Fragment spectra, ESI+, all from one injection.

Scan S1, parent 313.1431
- (91.054 | 100) [C7H7+]
- (149.023 | 49) [C8H5O3+]
- (230.890 | 45)
- (202.895 | 27)
- (174.900 | 21)
- (248.900 | 13)
- (84.960 | 8)
- (220.905 | 6)
- (136.062 | 3)
- (92.057 | 3)
- (90.977 | 3)
Result: [M+H]+ of C19H20O4: Benzyl butyl phthalate, CCCCOC(=O)c1ccccc1C(=O)OCc1ccccc1, or an isomer much like it. Likely class: Benzene and substituted derivatives. Eluted at 73 s.
Ranked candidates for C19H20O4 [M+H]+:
Benzyl butyl phthalate, CCCCOC(=O)c1ccccc1C(=O)OCc1ccccc1 (47%)
something else (53%)

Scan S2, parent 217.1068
- (155.070 | 100) [C8H11O3+ (loss of C2H6O2)]
- (217.106 | 97) [C10H17O5+ (precursor)]
- (173.081 | 85) [C8H13O4+ (loss of C2H4O)]
- (131.001 | 55)
- (111.044 | 51) [C6H7O2+]
- (177.007 | 27)
- (83.049 | 23) [C5H7O+]
- (69.070 | 22) [C5H9+]
- (111.117 | 16) [C8H15+]
- (101.059 | 13) [C5H9O2+]
- (129.069 | 9)
- (149.012 | 8)
- (199.097 | 8) [C10H15O4+ (loss of H2O)]
- (89.059 | 7) [C4H9O2+]
- (84.959 | 7)
- (184.940 | 7)
- (156.073 | 6)
- (174.084 | 3)
- (55.054 | 3)
- (158.974 | 3)
- (88.952 | 3)
- (127.075 | 2)
- (83.085 | 2)
- (191.947 | 2)
Result: Composition C10H17O5+; not identified further. Eluted at 77 s.
Ranked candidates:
Lactone G (AA-DEG), O=C1CCCCC(=O)OCCOCCO1 as [M+H]+ (30%)
bis(2-hydroxyethyl) hexanedioate, O=C(CCCCC(=O)OCCO)OCCO as [M+H-H2O]+ (10%)
6-[2-(2-hydroxyethoxy)ethoxy]-6-oxohexanoic acid, O=C(O)CCCCC(=O)OCCOCCO as [M+H-H2O]+ (9%)
something else (51%)

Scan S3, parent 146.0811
- (86.096 | 100)
- (146.081 | 97) [C6H12NO3+ (precursor)]
- (100.076 | 92) [C5H10NO+ (loss of CH2O2)]
- (82.065 | 13) [C5H8N+ (loss of CH2O2 + H2O)]
- (87.044 | 8) [C4H7O2+ (loss of C2H5NO)]
- (110.008 | 8)
- (128.951 | 5)
- (85.028 | 5) [C4H5O2+ (loss of C2H7NO)]
- (105.954 | 5)
- (128.070 | 4) [C6H10NO2+ (loss of H2O)]
- (69.034 | 4)
- (101.079 | 4)
- (87.100 | 4)
- (124.015 | 3)
- (96.961 | 3)
- (82.014 | 3)
- (128.019 | 2)
- (86.060 | 2)
- (75.026 | 2)
Result: Ion C6H12NO3+, likely [M+H]+ of C6H11NO3; structure open. Eluted at 80 s.
Ranked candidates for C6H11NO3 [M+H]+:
CN1CC(O)CC1C(=O)O (4%)
O=C(O)C1CCC(O)CN1 (3%)
6-amino-2-oxohexanoic acid, NCCCCC(=O)C(=O)O (3%)
something else (90%)

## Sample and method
Organisms in the study include: Bacteria, Fungi
Mass spectrometer: Q Exactive Plus
Study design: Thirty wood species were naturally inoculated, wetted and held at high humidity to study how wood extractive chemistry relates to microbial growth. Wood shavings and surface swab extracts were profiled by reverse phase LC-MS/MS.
Method: reverse phase LC-MS/MS, Q Exactive Plus
Extract: 50% methanol soak
Material: wood shavings extract
Data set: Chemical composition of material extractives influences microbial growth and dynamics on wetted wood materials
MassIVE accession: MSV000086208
